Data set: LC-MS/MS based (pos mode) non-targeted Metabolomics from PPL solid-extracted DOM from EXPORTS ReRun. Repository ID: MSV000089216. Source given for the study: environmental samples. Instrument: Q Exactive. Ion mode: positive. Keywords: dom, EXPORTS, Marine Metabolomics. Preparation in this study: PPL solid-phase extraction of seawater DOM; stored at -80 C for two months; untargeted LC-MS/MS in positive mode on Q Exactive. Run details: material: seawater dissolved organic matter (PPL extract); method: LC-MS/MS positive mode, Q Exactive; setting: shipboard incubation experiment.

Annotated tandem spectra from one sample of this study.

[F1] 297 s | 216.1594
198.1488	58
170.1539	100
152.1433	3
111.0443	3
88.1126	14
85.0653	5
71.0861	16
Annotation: Likely formula C11H21NO3 ([M+H]+, ion C11H22NO3+). (p = 0.99).
Ranked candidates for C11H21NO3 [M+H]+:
0.39 6-oxo-6-(pentylamino)hexanoic acid, CCCCCNC(=O)CCCCC(=O)O
0.19 6-(3-methylbutylamino)-6-oxohexanoic acid, CC(C)CCNC(=O)CCCCC(=O)O
0.09 6-(2-methylbutylamino)-6-oxohexanoic acid, CCC(C)CNC(=O)CCCCC(=O)O
0.33 something else
Peak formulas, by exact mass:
198.1488 C11H20NO2+ (H2O lost)
170.1539 C10H20NO+ (CH2O2 lost)
88.1126 C5H14N+
85.0653 C5H9O+
71.0861 C5H11+

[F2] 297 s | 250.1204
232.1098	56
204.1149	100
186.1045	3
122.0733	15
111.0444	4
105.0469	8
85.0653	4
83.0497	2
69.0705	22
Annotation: Likely formula C11H20ClNO3 ([M+H]+, ion C11H21ClNO3+). (p = 0.97).
Ranked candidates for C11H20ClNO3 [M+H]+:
0.21 O=C(O)CCCCC(=O)NCCCCCCl (in silico)
0.79 something else
Peak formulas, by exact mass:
232.1098 C11H19ClNO2+ (H2O lost)
204.1149 C10H19ClNO+ (CH2O2 lost)
122.0733 C5H13ClN+
105.0469 C5H10Cl+
69.0705 C5H9+

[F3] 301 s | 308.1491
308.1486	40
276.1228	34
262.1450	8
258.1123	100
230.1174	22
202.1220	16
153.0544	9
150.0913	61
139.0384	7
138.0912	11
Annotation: Likely formula C16H21NO5 ([M+H]+, ion C16H22NO5+). (p = 0.90).
Peak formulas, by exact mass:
308.1486 precursor
262.1450 C15H20NO3+ (CH2O2 lost)
258.1123 C15H16NO3+ (CH6O2 lost)
230.1174 C14H16NO2+ (C2H6O3 lost)
153.0544 C8H9O3+
150.0913 C9H12NO+
139.0384 C7H7O3+
138.0912 C8H12NO+

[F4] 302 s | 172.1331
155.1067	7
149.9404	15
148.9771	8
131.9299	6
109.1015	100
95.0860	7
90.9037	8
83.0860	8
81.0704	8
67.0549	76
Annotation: Ion formula C9H18NO2+; adduct and structure open. (p = 1.00).
Peak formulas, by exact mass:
155.1067 C9H15O2+ (NH3 lost)
109.1015 C8H13+ (CH5NO2 lost)
95.0860 C7H11+ (C2H7NO2 lost)
83.0860 C6H11+ (C3H7NO2 lost)
81.0704 C6H9+ (C3H9NO2 lost)
67.0549 C5H7+

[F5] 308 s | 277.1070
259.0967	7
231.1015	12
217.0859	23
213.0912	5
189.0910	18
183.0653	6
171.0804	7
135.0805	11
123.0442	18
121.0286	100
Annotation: Likely formula C15H16O5 ([M+H]+, ion C15H17O5+). (p = 0.91).
Peak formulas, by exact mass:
259.0967 C15H15O4+ (H2O lost)
231.1015 C14H15O3+ (CH2O2 lost)
217.0859 C13H13O3+ (C2H4O2 lost)
213.0912 C14H13O2+ (CH2O2 + H2O lost)
189.0910 C12H13O2+ (C3H4O3 lost)
183.0653 C9H11O4+ (C6H6O lost)
171.0804 C12H11O+
135.0805 C9H11O+
123.0442 C7H7O2+
121.0286 C7H5O2+

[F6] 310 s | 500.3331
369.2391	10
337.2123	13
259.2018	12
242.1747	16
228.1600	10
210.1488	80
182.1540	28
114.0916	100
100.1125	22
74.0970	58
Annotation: Likely formula C25H45N3O7 ([M+H]+, ion C25H46N3O7+). (p = 0.97).
Peak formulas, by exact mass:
369.2391 C19H33N2O5+
337.2123 C18H29N2O4+
259.2018 C13H27N2O3+
228.1600 C12H22NO3+
210.1488 C12H20NO2+
182.1540 C11H20NO+
114.0916 C6H12NO+
100.1125 C6H14N+
74.0970 C4H12N+

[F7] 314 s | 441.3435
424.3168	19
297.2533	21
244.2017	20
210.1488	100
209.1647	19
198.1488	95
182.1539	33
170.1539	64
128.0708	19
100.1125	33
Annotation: Likely formula C23H44N4O4 ([M+H]+, ion C23H45N4O4+). (p = 0.98).
Peak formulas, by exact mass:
424.3168 C23H42N3O4+ (NH3 lost)
244.2017 C12H26N3O2+
210.1488 C12H20NO2+
209.1647 C12H21N2O+
198.1488 C11H20NO2+
182.1539 C11H20NO+
170.1539 C10H20NO+
128.0708 C6H10NO2+
100.1125 C6H14N+

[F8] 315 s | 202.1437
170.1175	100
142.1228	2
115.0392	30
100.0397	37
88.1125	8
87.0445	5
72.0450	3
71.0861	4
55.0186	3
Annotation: Ion formula C10H20NO3+; adduct and structure open. (p = 1.00).
Peak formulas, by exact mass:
170.1175 C9H16NO2+ (CH4O lost)
115.0392 C5H7O3+ (C5H13N lost)
100.0397 C4H6NO2+
88.1125 C5H14N+
87.0445 C4H7O2+
71.0861 C5H11+

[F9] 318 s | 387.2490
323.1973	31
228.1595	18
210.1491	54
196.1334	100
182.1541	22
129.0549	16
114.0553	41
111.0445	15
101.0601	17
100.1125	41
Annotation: Likely formula C19H34N2O6 ([M+H]+, ion C19H35N2O6+). (p = 0.99).
Peak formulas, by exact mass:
323.1973 C17H27N2O4+ (C2H8O2 lost)
228.1595 C12H22NO3+
210.1491 C12H20NO2+
196.1334 C11H18NO2+
182.1541 C11H20NO+
129.0549 C6H9O3+
114.0553 C5H8NO2+
111.0445 C6H7O2+
101.0601 C5H9O2+
100.1125 C6H14N+

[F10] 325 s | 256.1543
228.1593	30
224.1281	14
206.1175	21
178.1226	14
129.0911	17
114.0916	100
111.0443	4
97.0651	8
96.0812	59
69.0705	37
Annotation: Ion formula C13H22NO4+; adduct and structure open. (p = 1.00).
Peak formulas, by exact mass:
228.1593 C12H22NO3+ (CO lost)
224.1281 C12H18NO3+ (CH4O lost)
206.1175 C12H16NO2+ (CH6O2 lost)
178.1226 C11H16NO+ (C2H6O3 lost)
129.0911 C7H13O2+
114.0916 C6H12NO+
111.0443 C6H7O2+
97.0651 C6H9O+
96.0812 C6H10N+
69.0705 C5H9+

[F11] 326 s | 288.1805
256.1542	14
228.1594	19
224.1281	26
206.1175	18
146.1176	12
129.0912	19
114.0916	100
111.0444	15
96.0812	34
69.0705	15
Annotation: Ion formula C14H26NO5+; adduct and structure open. (p = 1.00).
Peak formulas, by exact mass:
256.1542 C13H22NO4+ (CH4O lost)
228.1594 C12H22NO3+ (C2H4O2 lost)
224.1281 C12H18NO3+ (C2H8O2 lost)
206.1175 C12H16NO2+ (C2H10O3 lost)
146.1176 C7H16NO2+
129.0912 C7H13O2+
114.0916 C6H12NO+
111.0444 C6H7O2+
96.0812 C6H10N+
69.0705 C5H9+

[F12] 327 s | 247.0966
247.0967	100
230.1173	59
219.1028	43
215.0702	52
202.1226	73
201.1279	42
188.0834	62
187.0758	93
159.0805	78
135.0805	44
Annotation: Ion formula C14H15O4+; adduct and structure open. May be an in-source fragment. (p = 1.00).
Peak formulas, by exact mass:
247.0967 precursor
219.1028 C13H15O3+ (CO lost)
215.0702 C13H11O3+ (CH4O lost)
188.0834 C12H12O2+•
187.0758 C12H11O2+ (C2H4O2 lost)
159.0805 C11H11O+ (C3H4O3 lost)
135.0805 C9H11O+

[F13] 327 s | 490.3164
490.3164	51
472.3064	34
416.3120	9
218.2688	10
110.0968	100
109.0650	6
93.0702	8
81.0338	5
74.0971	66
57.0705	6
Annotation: Ion formula C28H44NO6+; adduct and structure open. (p = 0.93).
Peak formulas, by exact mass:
490.3164 precursor
472.3064 C28H42NO5+ (H2O lost)
110.0968 C7H12N+
109.0650 C7H9O+
93.0702 C7H9+
81.0338 C5H5O+
74.0971 C4H12N+
57.0705 C4H9+

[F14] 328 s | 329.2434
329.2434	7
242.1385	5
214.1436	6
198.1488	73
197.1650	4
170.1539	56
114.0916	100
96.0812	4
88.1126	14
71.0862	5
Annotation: Ion formula C17H33N2O4+; adduct and structure open. (p = 1.00).
Peak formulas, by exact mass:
329.2434 precursor
242.1385 C12H20NO4+ (C5H13N lost)
214.1436 C11H20NO3+
198.1488 C11H20NO2+
197.1650 C11H21N2O+
170.1539 C10H20NO+
114.0916 C6H12NO+
96.0812 C6H10N+
88.1126 C5H14N+
71.0862 C5H11+

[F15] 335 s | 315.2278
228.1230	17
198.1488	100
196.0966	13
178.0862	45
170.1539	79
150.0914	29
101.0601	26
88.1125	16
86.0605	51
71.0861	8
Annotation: Likely formula C16H30N2O4 ([M+H]+, ion C16H31N2O4+). (p = 0.98).
Peak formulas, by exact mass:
228.1230 C11H18NO4+ (C5H13N lost)
198.1488 C11H20NO2+
170.1539 C10H20NO+
150.0914 C9H12NO+
101.0601 C5H9O2+
88.1125 C5H14N+
86.0605 C4H8NO+
71.0861 C5H11+

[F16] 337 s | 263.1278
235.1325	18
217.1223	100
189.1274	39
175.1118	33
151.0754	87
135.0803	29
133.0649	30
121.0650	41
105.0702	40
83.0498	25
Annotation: Ion formula C15H19O4+; adduct and structure open. (p = 1.00).
Peak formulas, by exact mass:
217.1223 C14H17O2+ (CH2O2 lost)
189.1274 C13H17O+ (C2H2O3 lost)
175.1118 C12H15O+ (C3H4O3 lost)
151.0754 C9H11O2+
135.0803 C9H11O+
133.0649 C9H9O+
121.0650 C8H9O+
105.0702 C8H9+
83.0498 C5H7O+

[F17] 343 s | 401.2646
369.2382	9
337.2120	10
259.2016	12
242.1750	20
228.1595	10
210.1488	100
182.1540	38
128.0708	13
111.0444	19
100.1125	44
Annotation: Likely formula C20H36N2O6 ([M+H]+, ion C20H37N2O6+). (p = 1.00).
Ranked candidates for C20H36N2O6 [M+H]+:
0.24 COC(=O)CCCCC(=O)NCCCCCCNC(=O)CCCCC(=O)OC
0.03 O=C(O)CCCCCC(=O)NCCCCCCNC(=O)CCCCCC(=O)O
0.73 something else
Peak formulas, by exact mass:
337.2120 C18H29N2O4+ (C2H8O2 lost)
259.2016 C13H27N2O3+
242.1750 C13H24NO3+
228.1595 C12H22NO3+
210.1488 C12H20NO2+
182.1540 C11H20NO+
128.0708 C6H10NO2+
111.0444 C6H7O2+
100.1125 C6H14N+

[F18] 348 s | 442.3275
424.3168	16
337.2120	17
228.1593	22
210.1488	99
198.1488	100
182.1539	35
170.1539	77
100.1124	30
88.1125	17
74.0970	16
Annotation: Likely formula C23H43N3O5 ([M+H]+, ion C23H44N3O5+). (p = 0.97).
Peak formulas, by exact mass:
228.1593 C12H22NO3+
210.1488 C12H20NO2+
198.1488 C11H20NO2+
182.1539 C11H20NO+
170.1539 C10H20NO+
100.1124 C6H14N+
88.1125 C5H14N+
74.0970 C4H12N+

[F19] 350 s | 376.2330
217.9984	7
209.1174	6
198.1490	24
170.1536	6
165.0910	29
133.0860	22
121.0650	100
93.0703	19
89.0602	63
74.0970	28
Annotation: Ion formula C18H34NO7+; adduct and structure open. (p = 1.00).
Peak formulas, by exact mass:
198.1490 C11H20NO2+
170.1536 C10H20NO+
165.0910 C10H13O2+
133.0860 C6H13O3+
121.0650 C8H9O+
93.0703 C7H9+
89.0602 C4H9O2+

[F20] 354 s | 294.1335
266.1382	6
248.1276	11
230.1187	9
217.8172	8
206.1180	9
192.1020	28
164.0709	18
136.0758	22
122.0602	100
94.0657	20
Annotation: Ion formula C15H20NO5+; adduct and structure open. (p = 1.00).
Peak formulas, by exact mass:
230.1187 C14H16NO2+ (CH2O2 + H2O lost)
206.1180 C12H16NO2+ (C3H4O3 lost)
192.1020 C11H14NO2+
164.0709 C9H10NO2+
136.0758 C8H10NO+
122.0602 C7H8NO+
94.0657 C6H8N+
